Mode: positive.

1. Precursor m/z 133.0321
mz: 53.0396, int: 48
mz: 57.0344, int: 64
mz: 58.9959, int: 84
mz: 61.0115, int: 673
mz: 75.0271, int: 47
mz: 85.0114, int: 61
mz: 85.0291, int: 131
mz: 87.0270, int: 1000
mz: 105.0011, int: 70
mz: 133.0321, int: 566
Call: Likely formula C5H8O2S ([M+H]+, ion C5H9O2S+). Likely class: Lactones. Eluted at 77 s.
Annotated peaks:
  53.0396: C4H5+ loss of CH4O2S
  57.0344: C3H5O+ loss of C2H4OS
  58.9959: C2H3S+ loss of C3H6O2
  61.0115: C2H5S+ loss of C3H4O2
  75.0271: C3H7S+ loss of C2H2O2
  85.0114: C4H5S+ loss of CH4O2
  85.0291: C4H5O2+ loss of CH4S
  87.0270: C4H7S+ loss of CH2O2
  105.0011: C3H5O2S+ loss of C2H4
  133.0321: precursor
Possible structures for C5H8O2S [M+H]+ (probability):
  3-methylsulfanyloxolan-2-one, CSC1CCOC1=O, p=0.42
  not listed, p=0.58

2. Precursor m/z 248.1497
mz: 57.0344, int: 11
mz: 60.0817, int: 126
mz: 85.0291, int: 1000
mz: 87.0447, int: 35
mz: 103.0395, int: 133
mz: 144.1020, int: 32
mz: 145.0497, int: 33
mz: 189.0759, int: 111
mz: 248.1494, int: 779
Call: Lipid CAR 4:0;O (C11H21NO5, [M+H]+), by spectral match. Compound class: acylcarnitine. Eluted at 92 s.
Annotated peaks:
  60.0817: C3H10N+ loss of C8H12O5
  85.0291: C4H5O2+ loss of C7H17NO3
  103.0395: C4H7O3+ loss of C7H15NO2
  144.1020: C7H14NO2+ loss of C4H8O3
  189.0759: C8H13O5+ loss of C3H9N
  248.1494: precursor

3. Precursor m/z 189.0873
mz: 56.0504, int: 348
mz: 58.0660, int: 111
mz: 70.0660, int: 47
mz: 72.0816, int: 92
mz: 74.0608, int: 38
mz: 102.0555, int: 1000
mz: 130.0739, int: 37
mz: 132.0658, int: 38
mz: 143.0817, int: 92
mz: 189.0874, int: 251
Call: The ion is C7H13N2O4+. Likely class: Carboxylic acids and derivatives. May be an in-source fragment. Eluted at 81 s.
Annotated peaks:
  56.0504: C3H6N+ loss of C4H7NO4
  58.0660: C3H8N+ loss of C4H5NO4
  70.0660: C4H8N+ loss of C3H5NO4
  72.0816: C4H10N+ loss of C3H3NO4
  102.0555: C4H8NO2+ loss of C3H5NO2
  143.0817: C6H11N2O2+ loss of CH2O2
  189.0874: precursor

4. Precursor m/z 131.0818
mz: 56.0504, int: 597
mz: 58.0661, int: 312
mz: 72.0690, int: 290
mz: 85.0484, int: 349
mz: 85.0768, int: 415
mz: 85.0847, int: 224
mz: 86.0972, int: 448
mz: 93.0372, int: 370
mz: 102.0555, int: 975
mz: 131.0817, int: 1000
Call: The ion is C5H11N2O2+. Likely class: Carboxylic acids and derivatives. Eluted at 95 s.
Annotated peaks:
  56.0504: C3H6N+ loss of C2H5NO2
  58.0661: C3H8N+ loss of C2H3NO2
  85.0768: C4H9N2+ loss of CH2O2
  102.0555: C4H8NO2+ loss of CH3N
  131.0817: precursor

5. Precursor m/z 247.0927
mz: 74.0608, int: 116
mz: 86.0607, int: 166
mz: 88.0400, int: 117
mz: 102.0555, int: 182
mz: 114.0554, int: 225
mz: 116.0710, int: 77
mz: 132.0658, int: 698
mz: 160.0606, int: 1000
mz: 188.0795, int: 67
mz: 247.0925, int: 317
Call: The ion is C9H15N2O6+. Likely class: Carboxylic acids and derivatives. Eluted at 61 s.
Annotated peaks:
  74.0608: C3H8NO+ loss of C6H7NO5
  86.0607: C4H8NO+ loss of C5H7NO5
  88.0400: C3H6NO2+ loss of C6H9NO4
  102.0555: C4H8NO2+ loss of C5H7NO4
  114.0554: C5H8NO2+ loss of C4H7NO4
  116.0710: C5H10NO2+ loss of C4H5NO4
  132.0658: C5H10NO3+ loss of C4H5NO3
  160.0606: C6H10NO4+ loss of C3H5NO2
  247.0925: precursor
Possible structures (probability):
  O=C(O)CN(CO)CCN(CC(=O)O)CC(=O)O as [M+H-H2O]+, p=0.17
  C=[N+](CCN(CC(=O)O)CC(=O)O)CC(=O)O as [M]+, p=0.06
  not listed, p=0.77

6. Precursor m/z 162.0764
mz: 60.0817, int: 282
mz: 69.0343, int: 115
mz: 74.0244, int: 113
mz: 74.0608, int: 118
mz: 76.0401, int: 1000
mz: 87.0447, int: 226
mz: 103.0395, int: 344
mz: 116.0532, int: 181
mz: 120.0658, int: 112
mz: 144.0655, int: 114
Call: The ion is C6H12NO4+. Likely class: Carboxylic acids and derivatives. Eluted at 86 s.
Annotated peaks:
  60.0817: C3H10N+ loss of C3H2O4
  69.0343: C4H5O+ loss of C2H7NO3
  74.0244: C2H4NO2+ loss of C4H8O2
  74.0608: C3H8NO+ loss of C3H4O3
  76.0401: C2H6NO2+ loss of C4H6O2
  87.0447: C4H7O2+ loss of C2H5NO2
  103.0395: C4H7O3+ loss of C2H5NO
  120.0658: C4H10NO3+ loss of C2H2O
  144.0655: C6H10NO3+ loss of H2O

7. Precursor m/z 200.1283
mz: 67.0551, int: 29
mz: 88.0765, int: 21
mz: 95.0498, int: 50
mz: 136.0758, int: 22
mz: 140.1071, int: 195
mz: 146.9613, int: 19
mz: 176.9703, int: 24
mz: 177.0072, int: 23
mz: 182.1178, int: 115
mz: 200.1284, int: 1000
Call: The ion is C10H18NO3+. Eluted at 96 s.
Annotated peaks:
  67.0551: C5H7+ loss of C5H11NO3
  88.0765: C4H10NO+ loss of C6H8O2
  95.0498: C6H7O+ loss of C4H11NO2
  136.0758: C8H10NO+ loss of C2H8O2
  140.1071: C8H14NO+ loss of C2H4O2
  182.1178: C10H16NO2+ loss of H2O
  200.1284: precursor

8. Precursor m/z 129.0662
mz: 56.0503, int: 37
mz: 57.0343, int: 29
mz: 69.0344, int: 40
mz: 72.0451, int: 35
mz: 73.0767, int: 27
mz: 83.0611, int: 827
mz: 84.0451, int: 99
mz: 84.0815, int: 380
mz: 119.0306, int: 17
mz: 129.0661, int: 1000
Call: The ion is C5H9N2O2+. Likely class: Carboxylic acids and derivatives. Eluted at 60 s.
Annotated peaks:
  56.0503: C3H6N+ loss of C2H3NO2
  69.0344: C4H5O+ loss of CH4N2O
  72.0451: C3H6NO+ loss of C2H3NO
  83.0611: C4H7N2+ loss of CH2O2
  84.0451: C4H6NO+ loss of CH3NO
  129.0661: precursor
Possible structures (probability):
  Glutamine, NC(=O)CCC(N)C(=O)O as [M+H-H2O]+, p=0.30
  2-Amino-4-cyanobutanoic acid, N#CCCC(N)C(=O)O as [M+H]+, p=0.17
  5-amino-3,4-dihydro-2H-pyrrole-2-carboxylic acid, NC1=NC(C(=O)O)CC1 as [M+H]+, p=0.06
  not listed, p=0.47

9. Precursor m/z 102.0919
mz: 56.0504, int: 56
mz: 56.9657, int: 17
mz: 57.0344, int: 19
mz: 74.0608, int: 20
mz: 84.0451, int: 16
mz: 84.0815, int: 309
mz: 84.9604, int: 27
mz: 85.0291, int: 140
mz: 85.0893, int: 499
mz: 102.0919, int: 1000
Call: The ion is C5H12NO+. Eluted at 66 s.
Annotated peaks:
  56.0504: C3H6N+ loss of C2H6O
  84.0815: C5H10N+ loss of H2O
  102.0919: precursor

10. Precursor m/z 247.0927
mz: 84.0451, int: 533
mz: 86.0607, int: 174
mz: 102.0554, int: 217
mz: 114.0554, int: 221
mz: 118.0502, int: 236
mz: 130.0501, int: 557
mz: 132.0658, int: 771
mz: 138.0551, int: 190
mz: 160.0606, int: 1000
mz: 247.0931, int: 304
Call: Likely formula C9H14N2O6 ([M+H]+, ion C9H15N2O6+). Eluted at 82 s.
Annotated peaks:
  84.0451: C4H6NO+ loss of C5H9NO5
  86.0607: C4H8NO+ loss of C5H7NO5
  102.0554: C4H8NO2+ loss of C5H7NO4
  114.0554: C5H8NO2+ loss of C4H7NO4
  118.0502: C4H8NO3+ loss of C5H7NO3
  130.0501: C5H8NO3+ loss of C4H7NO3
  132.0658: C5H10NO3+ loss of C4H5NO3
  138.0551: C7H8NO2+ loss of C2H7NO4
  160.0606: C6H10NO4+ loss of C3H5NO2
  247.0931: precursor
Possible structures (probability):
  succinylglutamine, NC(=O)CCC(NC(=O)CCC(=O)O)C(=O)O as [M+H]+, p=0.36
  O=C(O)CN(CO)CCN(CC(=O)O)CC(=O)O as [M+H-H2O]+, p=0.21
  not listed, p=0.43

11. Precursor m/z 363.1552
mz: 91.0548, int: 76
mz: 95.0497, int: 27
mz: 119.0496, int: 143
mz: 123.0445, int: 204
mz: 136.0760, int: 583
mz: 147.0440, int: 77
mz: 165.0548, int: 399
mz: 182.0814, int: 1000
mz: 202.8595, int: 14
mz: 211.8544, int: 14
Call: The ion is C18H23N2O6+. Likely class: Carboxylic acids and derivatives. Eluted at 95 s.
Annotated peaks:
  91.0548: C7H7+
  119.0496: C8H7O+
  123.0445: C7H7O2+
  136.0760: C8H10NO+
  147.0440: C9H7O2+
  165.0548: C9H9O3+ loss of C9H14N2O3
  182.0814: C9H12NO3+ loss of C9H11NO3

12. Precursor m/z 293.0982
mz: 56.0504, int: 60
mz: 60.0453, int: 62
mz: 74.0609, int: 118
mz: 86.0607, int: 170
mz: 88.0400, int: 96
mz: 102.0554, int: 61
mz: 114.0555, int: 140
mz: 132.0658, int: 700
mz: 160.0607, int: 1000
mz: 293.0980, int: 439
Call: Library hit: EDTA; C10H16N2O8; [M+H]+; O=C(O)CN(CCN(CC(=O)O)CC(=O)O)CC(=O)O. (Organic acids and derivatives / Carboxylic acids and derivatives). Eluted at 77 s.
Annotated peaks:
  56.0504: C3H6N+
  60.0453: C2H6NO+
  74.0609: C3H8NO+
  86.0607: C4H8NO+
  88.0400: C3H6NO2+
  102.0554: C4H8NO2+ loss of C6H9NO6
  114.0555: C5H8NO2+ loss of C5H9NO6
  132.0658: C5H10NO3+ loss of C5H7NO5
  160.0607: C6H10NO4+ (piece *CCN(CC(=O)O)CC(=O)O)
  293.0980: precursor

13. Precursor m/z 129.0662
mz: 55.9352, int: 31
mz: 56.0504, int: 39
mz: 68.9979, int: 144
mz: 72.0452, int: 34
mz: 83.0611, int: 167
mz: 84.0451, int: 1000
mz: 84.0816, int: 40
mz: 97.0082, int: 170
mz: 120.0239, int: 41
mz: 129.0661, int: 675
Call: The ion is C5H9N2O2+. Likely class: Carboxylic acids and derivatives. Eluted at 90 s.
Annotated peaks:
  68.9979: C3HO2+ loss of C2H8N2
  83.0611: C4H7N2+ loss of CH2O2
  84.0451: C4H6NO+ loss of CH3NO
  129.0661: precursor
Possible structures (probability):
  Glutamine, NC(=O)CCC(N)C(=O)O as [M+H-H2O]+, p=0.27
  pyroglutamine, NC1CCC(=O)NC1=O as [M+H]+, p=0.12
  not listed, p=0.61

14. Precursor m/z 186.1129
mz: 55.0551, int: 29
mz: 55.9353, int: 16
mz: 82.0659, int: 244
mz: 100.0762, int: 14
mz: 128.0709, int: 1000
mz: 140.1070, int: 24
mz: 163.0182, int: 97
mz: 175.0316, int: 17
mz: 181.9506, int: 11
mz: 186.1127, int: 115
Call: Likely formula C9H15NO3 ([M+H]+, ion C9H16NO3+). Likely class: Carboxylic acids and derivatives. Eluted at 102 s.
Annotated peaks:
  82.0659: C5H8N+ loss of C4H8O3
  128.0709: C6H10NO2+ loss of C3H6O
  186.1127: precursor

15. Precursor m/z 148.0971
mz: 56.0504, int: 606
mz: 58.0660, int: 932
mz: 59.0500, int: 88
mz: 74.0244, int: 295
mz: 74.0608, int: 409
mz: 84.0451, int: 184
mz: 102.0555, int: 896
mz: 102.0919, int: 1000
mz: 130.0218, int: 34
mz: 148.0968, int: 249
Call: The ion is C6H14NO3+. Likely class: Carboxylic acids and derivatives. Eluted at 83 s.
Annotated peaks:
  56.0504: C3H6N+ loss of C3H8O3
  58.0660: C3H8N+ loss of C3H6O3
  59.0500: C3H7O+ loss of C3H7NO2
  74.0244: C2H4NO2+ loss of C4H10O
  74.0608: C3H8NO+ loss of C3H6O2
  84.0451: C4H6NO+ loss of C2H8O2
  102.0555: C4H8NO2+ loss of C2H6O
  102.0919: C5H12NO+ loss of CH2O2
  148.0968: precursor

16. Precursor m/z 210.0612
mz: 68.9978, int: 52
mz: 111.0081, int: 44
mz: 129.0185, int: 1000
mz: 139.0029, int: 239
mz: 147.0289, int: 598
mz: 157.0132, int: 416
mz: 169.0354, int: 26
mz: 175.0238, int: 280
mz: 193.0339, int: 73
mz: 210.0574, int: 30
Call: Putatively Citric acid (C6H8O7, [M+NH4]+): O=C(O)CC(O)(CC(=O)O)C(=O)O. (Organic acids and derivatives / Carboxylic acids and derivatives). Eluted at 87 s.
Annotated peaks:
  68.9978: C3HO2+ loss of C3H11NO5
  111.0081: C5H3O3+ loss of CH9NO4
  129.0185: C5H5O4+ loss of CH7NO3
  147.0289: C5H7O5+ loss of CH5NO2
  157.0132: C6H5O5+ loss of 2 H2O + NH3
  175.0238: C6H7O6+ loss of H2O + NH3

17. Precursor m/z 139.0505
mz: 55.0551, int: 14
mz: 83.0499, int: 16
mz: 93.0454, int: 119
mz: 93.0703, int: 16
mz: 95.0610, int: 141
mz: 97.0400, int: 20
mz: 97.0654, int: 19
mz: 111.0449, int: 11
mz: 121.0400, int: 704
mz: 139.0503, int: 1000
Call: Level 2: Urocanic acid | C6H6N2O2 | [M+H]+ | O=C(O)C=Cc1c[nH]cn1. Belongs to Azoles. Eluted at 74 s.
Annotated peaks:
  93.0454: C5H5N2+ loss of CH2O2
  95.0610: C5H7N2+ loss of CO2
  97.0400: C4H5N2O+ loss of C2H2O
  121.0400: C6H5N2O+ loss of H2O
  139.0503: precursor

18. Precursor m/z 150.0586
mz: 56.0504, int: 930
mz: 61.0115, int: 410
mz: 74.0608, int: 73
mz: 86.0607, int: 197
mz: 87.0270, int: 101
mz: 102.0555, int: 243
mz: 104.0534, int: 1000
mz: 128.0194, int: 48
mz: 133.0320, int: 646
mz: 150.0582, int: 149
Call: [M+H]+, C5H11NO2S, CSCCC(N)C(=O)O, Methionine [level 2]. Belongs to Carboxylic acids and derivatives. Eluted at 90 s.
Annotated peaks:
  56.0504: C3H6N+ loss of C2H6O2S
  61.0115: C2H5S+ loss of C3H7NO2
  74.0608: C3H8NO+ loss of C2H4OS
  87.0270: C4H7S+ loss of CH5NO2
  102.0555: C4H8NO2+ loss of CH4S
  104.0534: C4H10NS+ loss of CH2O2
  133.0320: C5H9O2S+ loss of NH3
  150.0582: precursor

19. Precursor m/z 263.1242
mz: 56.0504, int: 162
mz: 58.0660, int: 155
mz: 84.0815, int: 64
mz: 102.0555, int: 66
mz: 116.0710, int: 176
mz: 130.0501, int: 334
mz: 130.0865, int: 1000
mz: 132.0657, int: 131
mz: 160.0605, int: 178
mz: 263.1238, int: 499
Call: Likely formula C10H18N2O6 ([M+H]+, ion C10H19N2O6+). Likely class: Carboxylic acids and derivatives. Eluted at 62 s.
Annotated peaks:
  56.0504: C3H6N+
  58.0660: C3H8N+
  84.0815: C5H10N+ loss of C5H9NO6
  102.0555: C4H8NO2+ loss of C6H11NO4
  116.0710: C5H10NO2+ loss of C5H9NO4
  130.0501: C5H8NO3+ loss of C5H11NO3
  130.0865: C6H12NO2+ loss of C4H7NO4
  132.0657: C5H10NO3+ loss of C5H9NO3
  160.0605: C6H10NO4+ loss of C4H9NO2
  263.1238: precursor
Possible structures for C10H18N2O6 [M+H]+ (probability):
  2-[2-[bis(carboxymethyl)amino]ethyl-ethylamino]acetic acid, CCN(CCN(CC(=O)O)CC(=O)O)CC(=O)O (in silico), p=0.21
  not listed, p=0.79

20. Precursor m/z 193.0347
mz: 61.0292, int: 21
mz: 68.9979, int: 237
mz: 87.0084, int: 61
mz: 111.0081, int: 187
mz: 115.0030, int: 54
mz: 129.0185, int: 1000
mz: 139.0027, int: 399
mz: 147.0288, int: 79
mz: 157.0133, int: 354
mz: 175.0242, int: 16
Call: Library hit: Citric acid; C6H8O7; [M+H]+; C(C(=O)O)C(O)(CC(=O)O)C(=O)O. Class: Organic acids and derivatives / Carboxylic acids and derivatives. Eluted at 83 s.
Annotated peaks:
  68.9979: C3HO2+ loss of C3H8O5
  87.0084: C3H3O3+ loss of C3H6O4
  111.0081: C5H3O3+ loss of CH6O4
  115.0030: C4H3O4+ loss of C2H6O3
  129.0185: C5H5O4+ loss of CH2O2 + H2O
  147.0288: C5H7O5+ loss of CH2O2
  157.0133: C6H5O5+ loss of 2 H2O

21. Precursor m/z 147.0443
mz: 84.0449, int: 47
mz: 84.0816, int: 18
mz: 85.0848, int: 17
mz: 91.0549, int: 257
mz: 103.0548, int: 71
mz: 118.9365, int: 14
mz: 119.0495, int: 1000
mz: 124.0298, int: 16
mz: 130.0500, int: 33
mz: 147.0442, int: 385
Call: The ion is C9H7O2+. May be an in-source fragment. Eluted at 94 s.
Annotated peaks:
  91.0549: C7H7+ loss of C2O2
  103.0548: C8H7+ loss of CO2
  119.0495: C8H7O+ loss of CO
  147.0442: precursor

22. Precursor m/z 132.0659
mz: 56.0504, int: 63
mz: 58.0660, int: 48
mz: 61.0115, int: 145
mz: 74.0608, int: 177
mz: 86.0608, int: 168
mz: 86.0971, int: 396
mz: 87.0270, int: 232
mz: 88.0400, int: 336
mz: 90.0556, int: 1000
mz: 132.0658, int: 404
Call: The ion is C5H10NO3+. Likely class: Carboxylic acids and derivatives. May be an in-source fragment. Eluted at 82 s.
Annotated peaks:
  56.0504: C3H6N+ loss of C2H4O3
  58.0660: C3H8N+ loss of C2H2O3
  74.0608: C3H8NO+ loss of C2H2O2
  86.0608: C4H8NO+ loss of CH2O2
  88.0400: C3H6NO2+ loss of C2H4O
  90.0556: C3H8NO2+ loss of C2H2O
  132.0658: precursor

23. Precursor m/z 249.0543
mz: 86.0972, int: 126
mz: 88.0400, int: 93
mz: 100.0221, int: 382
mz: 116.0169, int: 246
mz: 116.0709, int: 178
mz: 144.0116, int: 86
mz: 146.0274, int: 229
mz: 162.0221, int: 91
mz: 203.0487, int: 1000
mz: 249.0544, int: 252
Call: Likely formula C8H12N2O5S ([M+H]+, ion C8H13N2O5S+). Likely class: Carboxylic acids and derivatives. Eluted at 101 s.
Annotated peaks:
  86.0972: C5H12N+ loss of C3HNO5S
  88.0400: C3H6NO2+ loss of C5H7NO3S
  100.0221: C4H6NS+ loss of C4H7NO5
  116.0169: C4H6NOS+ loss of C4H7NO4
  116.0709: C5H10NO2+ loss of C3H3NO3S
  144.0116: C5H6NO2S+ loss of C3H7NO3
  146.0274: C5H8NO2S+ loss of C3H5NO3
  162.0221: C5H8NO3S+ loss of C3H5NO2
  203.0487: C7H11N2O3S+ loss of CH2O2
  249.0544: precursor
Possible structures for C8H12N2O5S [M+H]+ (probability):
  CC1(C(=O)O)NC(C(=O)NCC(=O)O)CS1 (in silico), p=0.17
  O=C(O)CNC(=O)C1CSCC(C(=O)O)N1 (in silico), p=0.03
  not listed, p=0.80

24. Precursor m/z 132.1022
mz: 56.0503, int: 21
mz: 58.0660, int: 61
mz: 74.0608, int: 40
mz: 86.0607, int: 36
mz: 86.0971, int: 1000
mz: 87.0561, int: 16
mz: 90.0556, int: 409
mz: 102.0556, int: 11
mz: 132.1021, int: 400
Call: The ion is C6H14NO2+. Likely class: Carboxylic acids and derivatives. May be an in-source fragment. Eluted at 62 s.
Annotated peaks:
  58.0660: C3H8N+ loss of C3H6O2
  86.0971: C5H12N+ loss of CH2O2
  90.0556: C3H8NO2+ loss of C3H6
  132.1021: precursor

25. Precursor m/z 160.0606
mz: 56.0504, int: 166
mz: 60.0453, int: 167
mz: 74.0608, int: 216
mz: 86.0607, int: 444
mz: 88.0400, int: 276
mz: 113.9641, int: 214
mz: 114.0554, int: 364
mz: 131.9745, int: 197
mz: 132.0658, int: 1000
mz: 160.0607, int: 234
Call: The ion is C6H10NO4+. Likely class: Carboxylic acids and derivatives. May be an in-source fragment. Eluted at 85 s.
Annotated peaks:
  56.0504: C3H6N+ loss of C3H4O4
  60.0453: C2H6NO+ loss of C4H4O3
  74.0608: C3H8NO+ loss of C3H2O3
  86.0607: C4H8NO+ loss of C2H2O3
  88.0400: C3H6NO2+ loss of C3H4O2
  114.0554: C5H8NO2+ loss of CH2O2
  132.0658: C5H10NO3+ loss of CO
  160.0607: precursor

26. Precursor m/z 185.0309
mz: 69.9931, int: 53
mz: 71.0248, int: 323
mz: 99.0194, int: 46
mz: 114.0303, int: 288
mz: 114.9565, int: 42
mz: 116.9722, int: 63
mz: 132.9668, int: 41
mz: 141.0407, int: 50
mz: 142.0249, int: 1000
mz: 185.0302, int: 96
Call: Likely formula C5H4N4O4 ([M+H]+, ion C5H5N4O4+). Likely class: Imidazopyrimidines. Eluted at 78 s.
Annotated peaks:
  69.9931: C2NO2+ loss of C3H5N3O2
  71.0248: C2H3N2O+ loss of C3H2N2O3
  99.0194: C3H3N2O2+ loss of C2H2N2O2
  114.0303: C3H4N3O2+ loss of C2HNO2
  141.0407: C4H5N4O2+ loss of CO2
  142.0249: C4H4N3O3+ loss of HNCO
  185.0302: precursor
Possible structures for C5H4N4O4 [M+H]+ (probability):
  5-Hydroxyisourate, O=C1N=C(O)C2(O)NC(O)=NC2=N1, p=0.36
  1,3,6,8-Tetraazaspiro[4.4]nonane-2,4,7,9-tetrone, O=C1NC(=O)C2(N1)NC(=O)NC2=O, p=0.22
  4-hydroxy-3,9-dihydropurine-2,6,8-trione, O=C1N=C2C(=O)NC(=O)NC2(O)N1, p=0.10
  O=C1NC(=O)C23NC(=O)NC2(N1)O3, p=0.07
  8,8-dihydroxy-3H-purine-2,6-dione, O=c1[nH]c(=O)c2c([nH]1)=NC(O)(O)N=2, p=0.07
  not listed, p=0.18

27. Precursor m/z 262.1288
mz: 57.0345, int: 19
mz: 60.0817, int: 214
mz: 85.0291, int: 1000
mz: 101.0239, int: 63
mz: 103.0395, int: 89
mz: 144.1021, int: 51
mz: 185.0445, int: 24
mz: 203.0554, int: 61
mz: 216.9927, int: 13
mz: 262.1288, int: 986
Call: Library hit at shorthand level: CAR 4:1;O2 | C11H19NO6 | [M+H]+. Class: acylcarnitine. Eluted at 84 s.
Annotated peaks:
  57.0345: C3H5O+
  60.0817: C3H10N+
  85.0291: C4H5O2+ loss of C7H15NO4
  101.0239: C4H5O3+ loss of C7H15NO3
  103.0395: C4H7O3+ loss of C7H13NO3
  144.1021: C7H14NO2+ loss of C4H6O4
  185.0445: C8H9O5+ loss of C3H11NO
  203.0554: C8H11O6+ loss of C3H9N
  262.1288: precursor

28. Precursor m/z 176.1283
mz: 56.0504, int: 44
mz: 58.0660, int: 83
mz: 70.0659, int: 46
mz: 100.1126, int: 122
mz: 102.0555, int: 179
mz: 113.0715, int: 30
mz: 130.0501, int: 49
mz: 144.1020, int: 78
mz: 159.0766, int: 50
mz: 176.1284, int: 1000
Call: The ion is C8H18NO3+. Eluted at 64 s.
Annotated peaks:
  56.0504: C3H6N+ loss of C5H12O3
  58.0660: C3H8N+ loss of C5H10O3
  70.0659: C4H8N+ loss of C4H10O3
  100.1126: C6H14N+ loss of C2H4O3
  102.0555: C4H8NO2+ loss of C4H10O
  144.1020: C7H14NO2+ loss of CH4O
  176.1284: precursor

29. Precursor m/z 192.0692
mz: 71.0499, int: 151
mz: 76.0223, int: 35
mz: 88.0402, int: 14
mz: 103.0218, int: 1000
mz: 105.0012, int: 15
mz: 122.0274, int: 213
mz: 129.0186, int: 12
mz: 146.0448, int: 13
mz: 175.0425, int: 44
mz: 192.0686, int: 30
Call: Likely formula C7H13NO3S ([M+H]+, ion C7H14NO3S+). Likely class: Carboxylic acids and derivatives. Eluted at 87 s.
Annotated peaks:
  71.0499: C4H7O+ loss of C3H7NO2S
  103.0218: C4H7OS+ loss of C3H7NO2
  122.0274: C3H8NO2S+ loss of C4H6O
  175.0425: C7H11O3S+ loss of NH3
  192.0686: precursor
Possible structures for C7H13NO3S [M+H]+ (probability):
  CC(=O)CCSCC(N)C(=O)O (in silico), p=0.18
  2-(4-hydroxybut-2-enylamino)-3-sulfanylpropanoic acid, O=C(O)C(CS)NCC=CCO, p=0.06
  2-amino-3-(4-oxobutan-2-ylsulfanyl)propanoic acid, CC(CC=O)SCC(N)C(=O)O, p=0.04
  not listed, p=0.72

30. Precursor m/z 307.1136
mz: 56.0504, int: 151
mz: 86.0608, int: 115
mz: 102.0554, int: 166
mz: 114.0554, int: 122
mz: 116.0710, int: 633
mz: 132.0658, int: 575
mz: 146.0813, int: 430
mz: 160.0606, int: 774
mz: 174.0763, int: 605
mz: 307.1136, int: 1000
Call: Likely formula C11H18N2O8 ([M+H]+, ion C11H19N2O8+). Likely class: Carboxylic acids and derivatives. Eluted at 66 s.
Annotated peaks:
  56.0504: C3H6N+
  86.0608: C4H8NO+
  102.0554: C4H8NO2+
  114.0554: C5H8NO2+ loss of C6H11NO6
  116.0710: C5H10NO2+ loss of C6H9NO6
  132.0658: C5H10NO3+ loss of C6H9NO5
  146.0813: C6H12NO3+ loss of C5H7NO5
  160.0606: C6H10NO4+ loss of C5H9NO4
  174.0763: C7H12NO4+ loss of C4H7NO4
  307.1136: precursor

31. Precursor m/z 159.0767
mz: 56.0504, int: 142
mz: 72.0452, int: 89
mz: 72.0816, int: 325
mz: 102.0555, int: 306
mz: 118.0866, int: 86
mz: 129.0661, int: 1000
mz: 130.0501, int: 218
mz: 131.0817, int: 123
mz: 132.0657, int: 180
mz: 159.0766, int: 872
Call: The ion is C6H11N2O3+. Likely class: Carboxylic acids and derivatives. Eluted at 66 s.
Annotated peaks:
  56.0504: C3H6N+ loss of C3H5NO3
  72.0452: C3H6NO+ loss of C3H5NO2
  72.0816: C4H10N+ loss of C2HNO3
  102.0555: C4H8NO2+ loss of C2H3NO
  129.0661: C5H9N2O2+ loss of CH2O
  130.0501: C5H8NO3+ loss of CH3N
  131.0817: C5H11N2O2+ loss of CO
  132.0657: C5H10NO3+ loss of HCN
  159.0766: precursor

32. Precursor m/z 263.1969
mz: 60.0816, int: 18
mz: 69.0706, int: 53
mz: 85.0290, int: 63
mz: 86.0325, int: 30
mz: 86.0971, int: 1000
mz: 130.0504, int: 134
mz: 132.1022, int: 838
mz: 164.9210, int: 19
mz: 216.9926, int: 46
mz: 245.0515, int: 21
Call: The ion is C12H27N2O4+. Likely class: Carboxylic acids and derivatives. Eluted at 102 s.
Annotated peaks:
  69.0706: C5H9+ loss of C7H18N2O4
  85.0290: C4H5O2+ loss of C8H22N2O2
  86.0971: C5H12N+ loss of C7H15NO4
  130.0504: C5H8NO3+ loss of C7H19NO
  132.1022: C6H14NO2+ loss of C6H13NO2

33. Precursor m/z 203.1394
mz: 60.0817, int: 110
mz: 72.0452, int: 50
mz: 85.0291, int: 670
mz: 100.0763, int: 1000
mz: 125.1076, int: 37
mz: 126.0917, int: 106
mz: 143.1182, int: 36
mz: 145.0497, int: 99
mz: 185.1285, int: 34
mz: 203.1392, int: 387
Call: The ion is C9H19N2O3+. Eluted at 74 s.
Annotated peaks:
  60.0817: C3H10N+ loss of C6H9NO3
  72.0452: C3H6NO+ loss of C6H13NO2
  85.0291: C4H5O2+ loss of C5H14N2O
  100.0763: C5H10NO+ loss of C4H9NO2
  126.0917: C7H12NO+ loss of C2H7NO2
  203.1392: precursor
Possible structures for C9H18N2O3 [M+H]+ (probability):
  N-Acetylisoputreanine, CC(=O)NCCCNCCCC(=O)O, p=0.18
  not listed, p=0.82

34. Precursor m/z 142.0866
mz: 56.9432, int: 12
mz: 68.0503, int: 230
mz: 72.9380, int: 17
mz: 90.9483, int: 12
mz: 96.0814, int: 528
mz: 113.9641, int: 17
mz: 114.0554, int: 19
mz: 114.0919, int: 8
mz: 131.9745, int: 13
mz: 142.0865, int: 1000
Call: The ion is C7H12NO2+. Likely class: Carboxylic acids and derivatives. May be an in-source fragment. Eluted at 78 s.
Annotated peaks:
  68.0503: C4H6N+ loss of C3H6O2
  96.0814: C6H10N+ loss of CH2O2
  142.0865: precursor

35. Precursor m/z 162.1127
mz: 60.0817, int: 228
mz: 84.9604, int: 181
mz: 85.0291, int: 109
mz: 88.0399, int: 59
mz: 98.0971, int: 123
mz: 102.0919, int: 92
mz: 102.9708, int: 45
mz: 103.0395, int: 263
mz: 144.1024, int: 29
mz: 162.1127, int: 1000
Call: The ion is C7H16NO3+. Likely class: Organonitrogen compounds. Eluted at 78 s.
Annotated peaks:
  60.0817: C3H10N+ loss of C4H6O3
  85.0291: C4H5O2+ loss of C3H11NO
  88.0399: C3H6NO2+ loss of C4H10O
  98.0971: C6H12N+ loss of CH2O2 + H2O
  102.0919: C5H12NO+ loss of C2H4O2
  103.0395: C4H7O3+ loss of C3H9N
  144.1024: C7H14NO2+ loss of H2O
  162.1127: precursor

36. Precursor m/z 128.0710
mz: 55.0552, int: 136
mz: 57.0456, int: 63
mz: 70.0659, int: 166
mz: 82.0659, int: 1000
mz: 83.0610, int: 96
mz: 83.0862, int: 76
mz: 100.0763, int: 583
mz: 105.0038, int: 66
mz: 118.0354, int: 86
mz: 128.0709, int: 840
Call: The ion is C6H10NO2+. Likely class: Carboxylic acids and derivatives. Eluted at 74 s.
Annotated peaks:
  55.0552: C4H7+ loss of C2H3NO2
  70.0659: C4H8N+ loss of C2H2O2
  82.0659: C5H8N+ loss of CH2O2
  100.0763: C5H10NO+ loss of CO
  128.0709: precursor

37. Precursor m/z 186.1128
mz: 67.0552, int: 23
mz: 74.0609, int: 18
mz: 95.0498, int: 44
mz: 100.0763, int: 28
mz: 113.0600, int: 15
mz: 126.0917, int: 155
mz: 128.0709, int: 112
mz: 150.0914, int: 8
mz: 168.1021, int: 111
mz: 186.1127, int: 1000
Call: The ion is C9H16NO3+. Eluted at 72 s.
Annotated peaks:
  67.0552: C5H7+ loss of C4H9NO3
  74.0609: C3H8NO+ loss of C6H8O2
  95.0498: C6H7O+ loss of C3H9NO2
  100.0763: C5H10NO+ loss of C4H6O2
  113.0600: C6H9O2+ loss of C3H7NO
  126.0917: C7H12NO+ loss of C2H4O2
  128.0709: C6H10NO2+ loss of C3H6O
  150.0914: C9H12NO+ loss of 2 H2O
  168.1021: C9H14NO2+ loss of H2O
  186.1127: precursor

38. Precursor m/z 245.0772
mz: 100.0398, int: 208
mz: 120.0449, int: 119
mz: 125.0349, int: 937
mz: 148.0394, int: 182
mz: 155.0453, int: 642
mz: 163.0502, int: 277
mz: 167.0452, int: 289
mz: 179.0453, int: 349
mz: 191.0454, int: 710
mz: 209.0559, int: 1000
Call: C9H12N2O6, seen as [M+H]+. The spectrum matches Pseudouridine, OCC1OC(c2cnc(O)nc2O)C(O)C1O (MSI level 2). (Nucleoside and nucleotide analogues). Eluted at 75 s.
Annotated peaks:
  100.0398: C4H6NO2+ loss of C5H7NO4
  120.0449: C7H6NO+ loss of C2H7NO5
  125.0349: C5H5N2O2+ loss of C4H8O4
  148.0394: C8H6NO2+ loss of CH7NO4
  155.0453: C6H7N2O3+ loss of C3H6O3
  163.0502: C8H7N2O2+ loss of CH6O4
  167.0452: C7H7N2O3+ loss of C2H6O3
  179.0453: C8H7N2O3+ loss of CH6O3
  191.0454: C9H7N2O3+ loss of 3 H2O
  209.0559: C9H9N2O4+ loss of 2 H2O

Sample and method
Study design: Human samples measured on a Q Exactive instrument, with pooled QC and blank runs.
Method: Q Exactive
Run type: pooled QC
Study: data grenoble-08-06-2020-blabla
Tags: chu
Repository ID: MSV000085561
